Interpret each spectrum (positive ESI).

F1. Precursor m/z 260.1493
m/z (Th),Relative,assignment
83.0861,0.16,C6H11+
90.0556,0.31,
104.0711,0.39,
111.0808,0.21,C7H11O+
123.0808,0.12,C8H11O+
125.0601,0.15,C7H9O2+
129.0913,0.37,C7H13O2+
139.0754,0.14,C8H11O2+
143.0705,0.19,C7H11O3+
151.0754,0.13,C9H11O2+
157.0863,0.13,C8H13O3+
165.0911,0.19,C10H13O2+
183.1018,1.00,C10H15O3+
189.1128,0.16,C9H17O4+
193.0861,0.21,C11H13O3+
200.1284,0.22,C10H18NO3+
211.0968,0.13,C11H15O4+
225.1127,0.22,C12H17O4+
225.1481,0.14,
228.1232,0.93,C11H18NO4+
243.1231,0.32,C12H19O5+
243.1595,0.12,
Call: Ion formula C12H22NO5+; adduct and structure open. Confidence 1.00. Observed at 5.6 min.

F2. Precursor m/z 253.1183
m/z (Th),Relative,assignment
133.0760,0.04,C8H9N2+
134.0840,0.02,
145.0761,0.01,
147.0553,0.03,C8H7N2O+
161.0710,0.37,C9H9N2O+
189.0660,0.07,C10H9N2O2+
193.0977,0.12,C10H13N2O2+
194.1051,0.10,C10H14N2O2+•
221.0923,0.26,C11H13N2O3+
253.1183,1.00,precursor
Call: Likely formula C12H16N2O4 ([M+H]+, ion C12H17N2O4+). Confidence 0.99. Observed at 5.6 min.
Possible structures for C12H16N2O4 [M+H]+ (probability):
  methyl 3-[5-(3-methoxy-3-oxopropyl)pyrazin-2-yl]propanoate, COC(=O)CCc1cnc(CCC(=O)OC)cn1: 11%
  not listed: 89%

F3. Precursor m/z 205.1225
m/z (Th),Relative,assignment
83.0498,0.06,C5H7O+
105.0705,0.06,C8H9+
109.0652,0.07,C7H9O+
117.0704,0.09,C9H9+
119.0860,0.08,C9H11+
121.0652,0.06,C8H9O+
131.0858,0.10,C10H11+
135.0811,0.07,C9H11O+
145.0651,0.11,C10H9O+
145.1014,0.23,C11H13+
147.0806,0.09,C10H11O+
149.0237,0.12,
159.0806,0.07,C11H11O+
159.1170,0.19,C12H15+
161.0960,0.10,C11H13O+
163.1118,0.18,C11H15O+
173.0962,0.17,C12H13O+
177.0483,0.14,
177.0912,0.07,C11H13O2+
177.1275,0.06,C12H17O+
187.1117,0.16,C13H15O+
205.1214,1.00,precursor
Call: Ion formula C13H17O2+; adduct and structure open. Confidence 1.00. Observed at 5.7 min.

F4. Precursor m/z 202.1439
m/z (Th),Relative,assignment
79.0549,0.13,C6H7+
81.0706,0.04,
83.0862,0.10,C6H11+
93.0705,0.06,C7H9+
97.0653,0.06,C6H9O+
97.1017,0.31,C7H13+
107.0860,0.28,C8H11+
121.1016,0.12,C9H13+
124.0840,0.03,
124.1124,0.09,C8H14N+
125.0964,0.47,C8H13O+
135.0806,0.23,C9H11O+
139.1120,0.11,C9H15O+
142.1229,0.13,C8H16NO+
149.0963,0.03,
152.1072,0.07,C9H14NO+
153.0912,0.21,C9H13O2+
167.1069,0.25,C10H15O2+
170.1177,1.00,C9H16NO2+
171.1019,0.04,
185.1174,0.21,C10H17O3+
Call: Ion formula C10H20NO3+; adduct and structure open. Class: Fatty Acyls. Confidence 1.00. Observed at 5.6 min.

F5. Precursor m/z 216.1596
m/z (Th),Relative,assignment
93.0704,0.04,
95.0498,0.05,C6H7O+
95.0861,0.05,C7H11+
105.0703,0.03,
107.0860,0.09,C8H11+
109.0652,0.06,C7H9O+
121.1015,0.22,C9H13+
123.0808,0.24,C8H11O+
135.1170,0.21,C10H15+
141.0913,0.05,C8H13O2+
145.1014,0.04,C11H13+
153.1276,0.11,C10H17O+
163.1119,0.30,C11H15O+
181.1225,1.00,C11H17O2+
199.1330,0.14,C11H19O3+
Call: Likely formula C11H18O3 ([M+NH4]+, ion C11H22NO3+). Confidence 0.96. Observed at 5.7 min.
Possible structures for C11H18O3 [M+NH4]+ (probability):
  5-(6-oxoheptyl)oxolan-2-one, CC(=O)CCCCCC1CCC(=O)O1: 30%
  undecane-2,5,10-trione, CC(=O)CCCCC(=O)CCC(C)=O: 12%
  CC(=O)CCCCC1OC(=O)CC1C (in silico): 4%
  not listed: 54%

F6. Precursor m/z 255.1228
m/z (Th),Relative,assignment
93.0704,0.07,C7H9+
107.0860,0.13,C8H11+
111.0446,0.06,C6H7O2+
121.0652,0.11,C8H9O+
121.1016,0.08,C9H13+
123.0807,0.06,C8H11O+
125.0600,0.06,C7H9O2+
135.0807,0.28,C9H11O+
149.0600,0.06,C9H9O2+
149.0963,0.25,C10H13O+
153.0548,0.06,C8H9O3+
159.0804,0.06,C11H11O+
163.0755,0.35,C10H11O2+
167.1069,0.11,C10H15O2+
177.0913,0.38,C11H13O2+
181.0859,0.09,C10H13O3+
191.0691,0.12,
195.1018,0.50,C11H15O3+
205.0853,0.12,C12H13O3+
223.0509,0.06,
223.0964,1.00,C12H15O4+
255.1199,0.07,
Call: Likely formula C13H18O5 ([M+H]+, ion C13H19O5+). Confidence 0.89. Observed at 5.7 min.

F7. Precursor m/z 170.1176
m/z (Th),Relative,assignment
79.0549,0.38,C6H7+
81.0705,0.14,C6H9+
83.0862,0.58,C6H11+
86.0606,0.13,C4H8NO+
91.0548,0.03,
93.0704,0.18,C7H9+
97.1017,1.00,C7H13+
100.0762,0.06,C5H10NO+
100.1126,0.13,C6H14N+
107.0860,0.93,C8H11+
109.1015,0.10,C8H13+
111.0809,0.05,C7H11O+
117.0702,0.05,C9H9+
124.1124,0.50,C8H14N+
125.0964,0.92,C8H13O+
135.0806,0.42,C9H11O+
142.1228,0.30,C8H16NO+
152.1070,0.08,C9H14NO+
153.0911,0.20,C9H13O2+
170.1177,0.68,precursor
Call: Ion formula C9H16NO2+; adduct and structure open. Possibly formed in the source. Confidence 1.00. Observed at 5.5 min.

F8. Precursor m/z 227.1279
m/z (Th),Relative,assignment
93.0704,0.42,C7H9+
107.0497,0.24,C7H7O+
107.0861,0.58,C8H11+
109.0653,0.29,C7H9O+
121.0653,0.41,C8H9O+
121.1014,0.40,C9H13+
123.0808,0.35,C8H11O+
135.0807,0.37,C9H11O+
149.0599,0.25,C9H9O2+
149.0964,0.51,C10H13O+
153.0912,0.29,C9H13O2+
167.0705,0.51,C9H11O3+
167.1070,0.81,C10H15O2+
173.0964,0.32,C12H13O+
177.0912,0.50,C11H13O2+
181.1225,0.30,C11H17O2+
191.1069,1.00,C12H15O2+
195.0656,0.35,
195.1022,0.54,C11H15O3+
209.1174,0.69,C12H17O3+
212.9787,0.37,
227.1277,0.39,precursor
Call: Likely formula C12H18O4 ([M+H]+, ion C12H19O4+). Confidence 0.88. Observed at 5.7 min.

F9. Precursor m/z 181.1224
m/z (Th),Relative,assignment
79.0549,0.12,C6H7+
81.0705,0.07,C6H9+
93.0704,0.30,C7H9+
95.0497,0.10,C6H7O+
95.0862,0.12,C7H11+
97.0654,0.08,C6H9O+
105.0703,0.10,C8H9+
107.0860,0.24,C8H11+
109.0652,0.95,C7H9O+
119.0859,0.15,C9H11+
121.0652,0.18,C8H9O+
121.1015,1.00,C9H13+
123.0807,0.97,C8H11O+
135.0806,0.07,C9H11O+
135.1170,0.24,C10H15+
139.0754,0.10,C8H11O2+
139.1119,0.10,C9H15O+
145.1013,0.18,C11H13+
149.0599,0.08,
163.0755,0.08,
163.1119,0.53,C11H15O+
181.1221,0.51,precursor
Call: Ion formula C11H17O2+; adduct and structure open. Possibly formed in the source. Confidence 1.00. May be an in-source fragment of F5. Observed at 5.7 min.

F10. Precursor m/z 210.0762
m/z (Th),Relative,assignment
150.0912,0.03,
154.0500,1.00,C7H8NO3+
178.0863,0.05,
192.1380,0.04,
196.0607,0.39,C9H10NO4+
210.0763,0.39,precursor
Call: Ion formula C10H12NO4+; adduct and structure open. Confidence 1.00. Observed at 5.7 min.

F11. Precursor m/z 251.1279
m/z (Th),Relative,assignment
89.0603,0.84,
109.0651,0.13,C7H9O+
111.0446,0.19,C6H7O2+
131.0857,0.10,C10H11+
133.0861,0.25,
137.0963,0.14,C9H13O+
145.1016,0.15,C11H13+
145.1222,0.12,
147.0805,0.11,C10H11O+
159.1169,0.10,C12H15+
163.1118,0.12,C11H15O+
164.0707,0.11,
173.0960,0.19,C12H13O+
177.0910,0.10,C11H13O2+
187.1117,0.11,C13H15O+
191.0698,0.15,C11H11O3+
191.1064,0.42,C12H15O2+
205.1225,0.22,C13H17O2+
215.1066,0.12,C14H15O2+
219.0979,0.10,
233.1171,0.48,C14H17O3+
251.1270,1.00,precursor
Call: Ion formula C14H19O4+; adduct and structure open. Possibly formed in the source. Confidence 0.92. Observed at 5.6 min.

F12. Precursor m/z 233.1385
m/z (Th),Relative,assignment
95.0861,0.05,C7H11+
105.0704,0.11,C8H9+
123.0808,0.44,C8H11O+
133.0650,0.05,C9H9O+
151.0755,1.00,C9H11O2+
183.1018,0.17,C10H15O3+
215.1278,0.03,
Call: Likely formula C11H20O5 ([M+H]+, ion C11H21O5+). Confidence 0.98. Observed at 5.6 min.

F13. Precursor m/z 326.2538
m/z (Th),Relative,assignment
99.0810,0.06,C6H11O+
115.0757,0.08,C6H11O2+
117.0914,1.00,C6H13O2+
161.0967,0.04,C11H13O+
175.1332,0.28,C9H19O3+
193.1434,0.06,C9H21O4+
231.1012,0.04,
231.1378,0.04,
233.1748,0.07,C12H25O4+
234.1119,0.04,
245.1539,0.07,
262.1072,0.05,
263.1274,0.05,
263.1656,0.04,
273.1491,0.10,
277.1085,0.05,
291.1235,0.08,
291.1596,0.19,
294.1339,0.12,
309.1342,0.13,
309.1703,0.18,
309.2272,0.47,C15H33O6+
Call: Likely formula C15H32O6 ([M+NH4]+, ion C15H36NO6+). Class: Organooxygen compounds. Confidence 0.96. Observed at 5.5 min.

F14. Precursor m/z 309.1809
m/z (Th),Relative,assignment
109.0652,0.04,C7H9O+
117.0914,0.10,C6H13O2+
119.0859,0.03,
120.0811,0.12,C8H10N+
134.0963,0.05,C9H12N+
135.0808,0.06,C9H11O+
145.1017,0.04,
174.0915,0.11,C11H12NO+
176.1072,0.66,C11H14NO+
188.1069,0.07,C12H14NO+
189.0909,0.03,
191.1187,0.20,C11H15N2O+
217.1367,0.04,
231.1014,0.04,
231.1380,0.03,
245.1284,0.09,C14H17N2O2+
262.1314,0.47,C14H18N2O3+•
273.1492,0.04,
277.1549,1.00,C15H21N2O3+
291.1599,0.06,
292.1735,0.07,
309.1770,0.27,
Call: Formula only (level 4): C16H24N2O4, [M+H]+. Observed at 5.6 min.

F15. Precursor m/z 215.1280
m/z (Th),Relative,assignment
79.0549,0.04,
81.0706,0.04,
95.0861,0.12,C7H11+
105.0704,0.19,C8H9+
123.0807,0.82,C8H11O+
133.0650,0.06,C9H9O+
137.0962,0.04,
151.0755,1.00,C9H11O2+
165.0912,0.05,C10H13O2+
183.1019,0.06,C10H15O3+
Call: Ion formula C11H19O4+; adduct and structure open. Class: Fatty Acyls. Confidence 1.00. Observed at 5.6 min.

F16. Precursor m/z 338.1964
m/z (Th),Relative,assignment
109.0653,0.06,C7H9O+
141.0912,0.08,C8H13O2+
159.0806,0.16,C11H11O+
171.1172,0.08,C13H15+
175.1120,0.18,C12H15O+
217.1221,0.07,C14H17O2+
219.1012,0.15,C13H15O3+
221.1168,0.15,C13H17O3+
243.1386,0.11,C16H19O2+
246.1127,0.07,
257.1541,0.19,C17H21O2+
261.1501,0.08,C16H21O3+
265.1075,0.31,C14H17O5+
275.1644,0.10,C17H23O3+
285.1490,0.20,C18H21O3+
303.1234,0.11,
303.1585,0.61,C18H23O4+
306.1347,0.19,
320.1551,0.07,
321.1338,0.23,
321.1706,1.00,C18H25O5+
338.1973,0.33,precursor
Call: Ion formula C18H28NO5+; adduct and structure open. Confidence 1.00. Observed at 5.6 min.

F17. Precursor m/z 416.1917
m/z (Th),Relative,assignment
81.0705,0.10,C6H9+
109.0652,0.08,C7H9O+
111.0445,0.16,C6H7O2+
121.0652,0.06,C8H9O+
127.0389,0.04,
127.0757,0.07,C7H11O2+
135.0442,0.05,C8H7O2+
137.0599,0.26,C8H9O2+
139.0755,0.04,
149.0599,0.09,C9H9O2+
153.0547,0.06,C8H9O3+
155.0704,0.54,C8H11O3+
167.0703,0.19,C9H11O3+
177.0549,0.06,C10H9O3+
195.0654,0.34,C10H11O4+
213.0758,0.23,C10H13O5+
227.0914,0.26,C11H15O5+
245.1020,1.00,C11H17O6+
349.1269,0.04,
367.1367,0.04,
381.1536,0.04,C19H25O8+
399.1641,0.05,C19H27O9+
Call: Likely formula C19H26O9 ([M+NH4]+, ion C19H30NO9+). Confidence 0.99. Observed at 5.6 min.

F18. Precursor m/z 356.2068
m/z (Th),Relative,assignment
123.0444,0.12,C7H7O2+
151.0756,0.14,C9H11O2+
177.0544,0.13,C10H9O3+
191.1070,0.12,C12H15O2+
201.0914,0.10,
217.1225,0.12,
219.1018,0.25,
235.1329,0.21,C14H19O3+
251.1280,0.22,C14H19O4+
261.1133,0.10,C15H17O4+
261.1491,0.50,C16H21O3+
277.1436,1.00,C16H21O4+
279.1234,0.21,C15H19O5+
289.1074,0.08,
289.1439,0.09,C17H21O4+
303.1592,0.64,C18H23O4+
307.1184,0.13,
321.1343,0.14,
321.1696,0.88,C18H25O5+
324.1445,0.11,
339.1440,0.17,
339.1811,0.17,C18H27O6+
Call: Likely formula C18H26O6 ([M+NH4]+, ion C18H30NO6+). Confidence 0.91. Observed at 5.7 min.

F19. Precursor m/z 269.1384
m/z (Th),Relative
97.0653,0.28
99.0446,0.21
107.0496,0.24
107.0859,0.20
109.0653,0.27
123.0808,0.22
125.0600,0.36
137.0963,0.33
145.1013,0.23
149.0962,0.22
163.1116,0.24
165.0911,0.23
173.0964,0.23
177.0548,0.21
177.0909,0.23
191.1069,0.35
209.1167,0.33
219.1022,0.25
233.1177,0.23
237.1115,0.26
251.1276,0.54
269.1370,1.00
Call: No annotation. Observed at 5.5 min.

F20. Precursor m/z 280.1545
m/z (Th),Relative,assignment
83.0863,0.11,C6H11+
111.0810,0.10,C7H11O+
139.0754,0.07,C8H11O2+
157.0864,0.08,C8H13O3+
157.1015,0.08,C12H13+
159.1168,0.07,C12H15+
175.0969,0.07,C8H15O4+
185.0966,0.07,C13H13O+
188.1071,1.00,C12H14NO+
189.1123,0.19,
202.1228,0.22,C13H16NO+
206.1175,0.19,C12H16NO2+
213.1119,0.06,C11H17O4+
217.1231,0.06,C14H17O2+
220.0969,0.08,C12H14NO3+
230.1183,0.07,C14H16NO2+
245.1385,0.26,
248.0903,0.07,
248.1283,0.27,C14H18NO3+
262.1439,0.68,C15H20NO3+
263.1269,0.13,
280.1553,0.43,precursor
Call: Ion formula C15H22NO4+; adduct and structure open. Confidence 1.00. Observed at 5.6 min.

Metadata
Source given for the study: environmental samples
Acquired on: Q Exactive
This injection: method: acidic mobile phase; material: seawater dissolved organic matter; setting: surface seawater, pier
Title: 2D-DOM I
Accession: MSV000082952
